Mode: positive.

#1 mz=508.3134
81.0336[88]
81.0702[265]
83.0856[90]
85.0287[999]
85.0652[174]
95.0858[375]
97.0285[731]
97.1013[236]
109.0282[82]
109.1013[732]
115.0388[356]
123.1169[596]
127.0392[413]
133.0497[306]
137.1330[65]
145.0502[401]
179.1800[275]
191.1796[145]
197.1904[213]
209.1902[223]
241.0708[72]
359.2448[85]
Likely formula C24H42O10 ([M+NH4]+, ion C24H46NO10+). (p = 0.96). Elutes at 3.9 min.
Peak assignments: 81.0336 C5H5O+ | 81.0702 C6H9+ | 83.0856 C6H11+ | 85.0287 C4H5O2+ | 85.0652 C5H9O+ | 95.0858 C7H11+ | 97.0285 C5H5O2+ | 97.1013 C7H13+ | 109.0282 C6H5O2+ | 109.1013 C8H13+ | 115.0388 C5H7O3+ | 123.1169 C9H15+ | 127.0392 C6H7O3+ | 133.0497 C5H9O4+ | 137.1330 C10H17+ | 145.0502 C6H9O4+ | 179.1800 C13H23+ | 191.1796 C14H23+ | 197.1904 C13H25O+ | 209.1902 C14H25O+ | 241.0708 C11H13O6+ | 359.2448 C19H35O6+

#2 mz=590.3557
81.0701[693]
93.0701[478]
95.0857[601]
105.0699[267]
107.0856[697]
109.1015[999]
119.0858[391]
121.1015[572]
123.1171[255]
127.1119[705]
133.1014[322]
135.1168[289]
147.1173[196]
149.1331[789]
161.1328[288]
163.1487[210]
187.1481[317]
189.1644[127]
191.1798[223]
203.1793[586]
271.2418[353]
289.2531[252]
Likely formula C29H48O11 ([M+NH4]+, ion C29H52NO11+). (p = 0.81). Elutes at 4.0 min.
Peak assignments: 81.0701 C6H9+ | 93.0701 C7H9+ | 95.0857 C7H11+ | 105.0699 C8H9+ | 107.0856 C8H11+ | 109.1015 C8H13+ | 119.0858 C9H11+ | 121.1015 C9H13+ | 123.1171 C9H15+ | 127.1119 C8H15O+ | 133.1014 C10H13+ | 135.1168 C10H15+ | 147.1173 C11H15+ | 149.1331 C11H17+ | 161.1328 C12H17+ | 163.1487 C12H19+ | 187.1481 C14H19+ | 189.1644 C14H21+ | 191.1798 C14H23+ | 203.1793 C15H23+ | 271.2418 C20H31+ | 289.2531 C20H33O+

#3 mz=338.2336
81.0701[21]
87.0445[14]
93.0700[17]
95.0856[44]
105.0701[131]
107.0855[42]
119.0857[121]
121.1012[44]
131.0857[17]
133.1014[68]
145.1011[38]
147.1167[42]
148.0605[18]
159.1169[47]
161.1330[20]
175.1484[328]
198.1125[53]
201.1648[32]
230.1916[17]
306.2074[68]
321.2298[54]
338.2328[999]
Likely formula C19H31NO4 ([M+H]+, ion C19H32NO4+). (p = 0.71). Elutes at 4.2 min.
Peak assignments: 81.0701 C6H9+ | 87.0445 C4H7O2+ | 93.0700 C7H9+ | 95.0856 C7H11+ | 105.0701 C8H9+ | 107.0855 C8H11+ | 119.0857 C9H11+ | 121.1012 C9H13+ | 131.0857 C10H11+ | 133.1014 C10H13+ | 145.1011 C11H13+ | 147.1167 C11H15+ | 148.0605 C5H10NO4+ | 159.1169 C12H15+ | 161.1330 C12H17+ | 175.1484 C13H19+ | 198.1125 C10H16NO3+ | 201.1648 C15H21+ | 306.2074 C18H28NO3+ | 321.2298 C19H31NO3+• | 338.2328 C19H32NO4+ precursor

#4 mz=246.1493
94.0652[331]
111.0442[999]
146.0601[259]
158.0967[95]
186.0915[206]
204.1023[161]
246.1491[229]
Likely formula C15H19NO2 ([M+H]+, ion C15H20NO2+). (p = 0.82). Elutes at 4.8 min.
Peak assignments: 94.0652 C6H8N+ | 111.0442 C6H7O2+ | 146.0601 C9H8NO+ | 158.0967 C11H12N+ | 186.0915 C12H12NO+ | 204.1023 C12H14NO2+ | 246.1491 C15H20NO2+ precursor

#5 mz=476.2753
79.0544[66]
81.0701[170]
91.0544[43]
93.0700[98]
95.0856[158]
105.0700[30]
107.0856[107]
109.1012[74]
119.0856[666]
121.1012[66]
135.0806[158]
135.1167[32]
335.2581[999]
The ion is C23H43NO7P+. (p = 1.00). Elutes at 4.8 min.
Peak assignments: 79.0544 C6H7+ | 81.0701 C6H9+ | 91.0544 C7H7+ | 93.0700 C7H9+ | 95.0856 C7H11+ | 107.0856 C8H11+ | 109.1012 C8H13+ | 119.0856 C9H11+ | 121.1012 C9H13+ | 135.0806 C9H11O+ | 335.2581 C21H35O3+

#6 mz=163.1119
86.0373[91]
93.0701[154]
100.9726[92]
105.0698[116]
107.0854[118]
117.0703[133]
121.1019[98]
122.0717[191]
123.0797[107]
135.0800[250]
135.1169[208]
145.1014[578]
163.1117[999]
The ion is C11H15O+. (p = 1.00). Elutes at 4.9 min.
Peak assignments: 93.0701 C7H9+ | 105.0698 C8H9+ | 107.0854 C8H11+ | 117.0703 C9H9+ | 121.1019 C9H13+ | 123.0797 C8H11O+ | 135.0800 C9H11O+ | 135.1169 C10H15+ | 145.1014 C11H13+ | 163.1117 C11H15O+ precursor

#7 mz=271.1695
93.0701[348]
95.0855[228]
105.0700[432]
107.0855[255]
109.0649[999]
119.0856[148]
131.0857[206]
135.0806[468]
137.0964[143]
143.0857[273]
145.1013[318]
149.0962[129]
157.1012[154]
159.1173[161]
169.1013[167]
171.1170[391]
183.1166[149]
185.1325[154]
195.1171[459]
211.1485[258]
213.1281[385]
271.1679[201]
The ion is C18H23O2+. (p = 0.99). Elutes at 5.0 min.
Peak assignments: 93.0701 C7H9+ | 95.0855 C7H11+ | 105.0700 C8H9+ | 107.0855 C8H11+ | 109.0649 C7H9O+ | 119.0856 C9H11+ | 131.0857 C10H11+ | 135.0806 C9H11O+ | 137.0964 C9H13O+ | 143.0857 C11H11+ | 145.1013 C11H13+ | 149.0962 C10H13O+ | 157.1012 C12H13+ | 159.1173 C12H15+ | 169.1013 C13H13+ | 171.1170 C13H15+ | 183.1166 C14H15+ | 185.1325 C14H17+ | 195.1171 C15H15+ | 211.1485 C16H19+ | 213.1281 C15H17O+ | 271.1679 C18H23O2+ precursor

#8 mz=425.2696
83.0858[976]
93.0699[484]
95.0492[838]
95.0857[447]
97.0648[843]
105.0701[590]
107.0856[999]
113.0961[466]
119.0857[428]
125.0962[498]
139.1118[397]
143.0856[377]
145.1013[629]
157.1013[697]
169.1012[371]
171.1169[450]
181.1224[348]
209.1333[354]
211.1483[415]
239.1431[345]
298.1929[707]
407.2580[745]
The ion is C27H37O4+. (p = 0.94). Elutes at 5.2 min.
Peak assignments: 83.0858 C6H11+ | 93.0699 C7H9+ | 95.0492 C6H7O+ | 95.0857 C7H11+ | 97.0648 C6H9O+ | 105.0701 C8H9+ | 107.0856 C8H11+ | 113.0961 C7H13O+ | 119.0857 C9H11+ | 125.0962 C8H13O+ | 139.1118 C9H15O+ | 143.0856 C11H11+ | 145.1013 C11H13+ | 157.1013 C12H13+ | 169.1012 C13H13+ | 171.1169 C13H15+ | 181.1224 C11H17O2+ | 209.1333 C16H17+ | 211.1483 C16H19+ | 239.1431 C17H19O+ | 298.1929 C20H26O2+• | 407.2580 C27H35O3+

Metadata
Species: Cucumis melo
MS platform: Q Exactive
Study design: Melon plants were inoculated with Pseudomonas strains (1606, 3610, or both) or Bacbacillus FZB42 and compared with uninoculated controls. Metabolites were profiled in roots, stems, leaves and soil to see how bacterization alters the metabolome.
Treatment: Bacillus FZB42
Material: stem 1
Dataset: bacterized plants
MassIVE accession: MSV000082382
